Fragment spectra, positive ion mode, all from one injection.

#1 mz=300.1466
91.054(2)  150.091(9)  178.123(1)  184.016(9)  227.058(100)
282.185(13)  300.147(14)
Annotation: [M+H]+ of C14H22ClN3O2: Metoclopramide, CCN(CC)CCNC(=O)c1cc(Cl)c(N)cc1OC. Class: Benzene and substituted derivatives. Confidence 0.96. RT = 0.2 min.
Ranked candidates for C14H22ClN3O2 [M+H]+: 0.96 Metoclopramide, CCN(CC)CCNC(=O)c1cc(Cl)c(N)cc1OC | 0.04 none of these
Annotated peaks: m/z 150.091 C9H12NO+ | m/z 184.016 C8H7ClNO2+ from *C(=O)c1cc(Cl)c(N)cc1OC | m/z 227.058 C10H12ClN2O2+ from *CCNC(=O)c1cc(Cl)c(N)cc1OC | m/z 300.147 C14H23ClN3O2+ (precursor)

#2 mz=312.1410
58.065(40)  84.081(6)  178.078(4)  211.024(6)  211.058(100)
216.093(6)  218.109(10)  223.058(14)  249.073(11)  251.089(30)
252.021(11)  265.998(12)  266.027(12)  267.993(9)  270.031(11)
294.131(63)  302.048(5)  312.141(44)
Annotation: Likely formula C19H21NOS ([M+H]+, ion C19H22NOS+). Confidence 0.99. RT = 0.2 min.
Annotated peaks: m/z 58.065 C3H8N+ | m/z 84.081 C5H10N+ | m/z 211.058 C14H11S+ | m/z 218.109 C17H14+• | m/z 223.058 C15H11S+ | m/z 249.073 C17H13S+ | m/z 251.089 C17H15S+ | m/z 294.131 C19H20NS+ | m/z 312.141 C19H22NOS+ (precursor)

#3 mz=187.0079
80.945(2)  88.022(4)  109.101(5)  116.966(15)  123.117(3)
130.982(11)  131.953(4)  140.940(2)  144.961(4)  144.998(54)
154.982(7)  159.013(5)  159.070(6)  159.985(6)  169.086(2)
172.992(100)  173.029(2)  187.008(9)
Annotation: No annotation. RT = 0.4 min

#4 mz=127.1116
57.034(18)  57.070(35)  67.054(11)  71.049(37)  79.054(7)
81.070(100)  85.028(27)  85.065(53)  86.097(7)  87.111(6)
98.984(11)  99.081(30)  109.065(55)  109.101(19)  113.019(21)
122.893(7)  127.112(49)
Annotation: Likely formula C8H14O ([M+H]+, ion C8H15O+). Confidence 0.92. RT = 1.1 min.
Annotated peaks: m/z 57.034 C3H5O+ | m/z 57.070 C4H9+ | m/z 67.054 C5H7+ | m/z 71.049 C4H7O+ | m/z 79.054 C6H7+ | m/z 81.070 C6H9+ | m/z 85.065 C5H9O+ | m/z 99.081 C6H11O+ | m/z 109.101 C8H13+ | m/z 127.112 C8H15O+ (precursor)

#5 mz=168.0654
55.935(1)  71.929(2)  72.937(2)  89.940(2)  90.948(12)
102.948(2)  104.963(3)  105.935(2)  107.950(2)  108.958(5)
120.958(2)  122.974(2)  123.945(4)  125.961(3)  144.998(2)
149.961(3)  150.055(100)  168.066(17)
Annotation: Likely formula C8H9NO3 ([M+H]+, ion C8H10NO3+). Confidence 0.99. RT = 2.3 min.
Annotated peaks: m/z 150.055 C8H8NO2+ | m/z 168.066 C8H10NO3+ (precursor)

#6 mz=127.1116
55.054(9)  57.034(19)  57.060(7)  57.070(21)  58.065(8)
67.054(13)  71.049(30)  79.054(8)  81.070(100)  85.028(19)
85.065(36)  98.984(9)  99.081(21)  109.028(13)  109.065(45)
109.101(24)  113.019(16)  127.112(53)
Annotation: Likely formula C8H14O ([M+H]+, ion C8H15O+). Confidence 0.93. RT = 6.1 min.
Annotated peaks: m/z 55.054 C4H7+ | m/z 57.034 C3H5O+ | m/z 57.070 C4H9+ | m/z 67.054 C5H7+ | m/z 71.049 C4H7O+ | m/z 79.054 C6H7+ | m/z 81.070 C6H9+ | m/z 85.065 C5H9O+ | m/z 99.081 C6H11O+ | m/z 109.101 C8H13+ | m/z 127.112 C8H15O+ (precursor)

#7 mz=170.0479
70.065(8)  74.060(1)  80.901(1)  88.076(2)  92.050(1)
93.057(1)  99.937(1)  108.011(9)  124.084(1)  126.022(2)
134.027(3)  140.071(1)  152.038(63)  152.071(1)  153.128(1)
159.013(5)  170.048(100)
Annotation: The ion is C4H12NO4S+. Class: Organic sulfonic acids and derivatives. Confidence 1.00. RT = 9.2 min.
Annotated peaks: m/z 70.065 C4H8N+ | m/z 108.011 C2H6NO2S+ | m/z 134.027 C4H8NO2S+ | m/z 152.038 C4H10NO3S+ | m/z 170.048 C4H12NO4S+ (precursor)

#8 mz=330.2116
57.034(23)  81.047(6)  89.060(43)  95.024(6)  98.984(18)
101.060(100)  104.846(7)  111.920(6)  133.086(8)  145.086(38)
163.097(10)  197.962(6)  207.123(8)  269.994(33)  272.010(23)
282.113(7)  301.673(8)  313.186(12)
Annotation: The ion is C13H32NO8+. This ion alone may not settle the call. Confidence 0.92. RT = 10.0 min.
Annotated peaks: m/z 57.034 C3H5O+ | m/z 89.060 C4H9O2+ | m/z 101.060 C5H9O2+ | m/z 133.086 C6H13O3+ | m/z 145.086 C7H13O3+ | m/z 163.097 C7H15O4+ | m/z 313.186 C13H29O8+

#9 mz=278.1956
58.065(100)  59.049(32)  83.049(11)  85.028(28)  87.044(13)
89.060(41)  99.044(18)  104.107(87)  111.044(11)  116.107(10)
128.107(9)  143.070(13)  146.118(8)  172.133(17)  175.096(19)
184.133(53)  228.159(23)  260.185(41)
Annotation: Likely formula C13H27NO5 ([M+H]+, ion C13H28NO5+). Confidence 0.83. RT = 10.5 min.
Annotated peaks: m/z 58.065 C3H8N+ | m/z 59.049 C3H7O+ | m/z 83.049 C5H7O+ | m/z 85.028 C4H5O2+ | m/z 87.044 C4H7O2+ | m/z 89.060 C4H9O2+ | m/z 99.044 C5H7O2+ | m/z 104.107 C5H14NO+ | m/z 111.044 C6H7O2+ | m/z 116.107 C6H14NO+ | m/z 128.107 C7H14NO+ | m/z 143.070 C7H11O3+ | m/z 146.118 C7H16NO2+ | m/z 172.133 C9H18NO2+ | m/z 175.096 C8H15O4+ | m/z 184.133 C10H18NO2+ | m/z 228.159 C12H22NO3+ | m/z 260.185 C13H26NO4+

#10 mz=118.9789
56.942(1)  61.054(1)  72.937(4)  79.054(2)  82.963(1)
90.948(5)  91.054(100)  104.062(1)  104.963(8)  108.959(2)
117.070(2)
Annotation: Not annotated. RT = 10.5 min

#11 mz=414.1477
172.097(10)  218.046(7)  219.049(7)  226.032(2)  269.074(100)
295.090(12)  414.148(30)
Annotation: Unassigned. RT = 11.0 min

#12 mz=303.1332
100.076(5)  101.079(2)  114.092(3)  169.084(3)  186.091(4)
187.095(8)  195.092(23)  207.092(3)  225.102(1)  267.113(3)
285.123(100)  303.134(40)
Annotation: The ion is C16H19N2O4+. Confidence 0.99. RT = 11.0 min.
Ranked candidates for C16H18N2O4 [M+H]+: 0.39 Aspergillspin B, OCC(O)C(O)CC(O)c1nccc2c1[nH]c1ccccc12 | 0.61 none of these
Annotated peaks: m/z 100.076 C5H10NO+ | m/z 186.091 C12H12NO+ | m/z 195.092 C13H11N2+ | m/z 285.123 C16H17N2O3+ | m/z 303.134 C16H19N2O4+ (precursor)

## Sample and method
Mass spectrometer: Q Exactive HF
Preparation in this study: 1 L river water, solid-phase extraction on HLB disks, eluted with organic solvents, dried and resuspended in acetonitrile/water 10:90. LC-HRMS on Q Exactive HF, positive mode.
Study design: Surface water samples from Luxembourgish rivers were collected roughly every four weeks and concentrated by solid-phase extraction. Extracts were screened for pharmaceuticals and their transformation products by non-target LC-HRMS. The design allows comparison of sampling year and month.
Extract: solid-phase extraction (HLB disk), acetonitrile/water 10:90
Setting: river, Luxembourg monitoring
Method: LC-HRMS Q Exactive HF, positive mode
Material: river surface water
Project: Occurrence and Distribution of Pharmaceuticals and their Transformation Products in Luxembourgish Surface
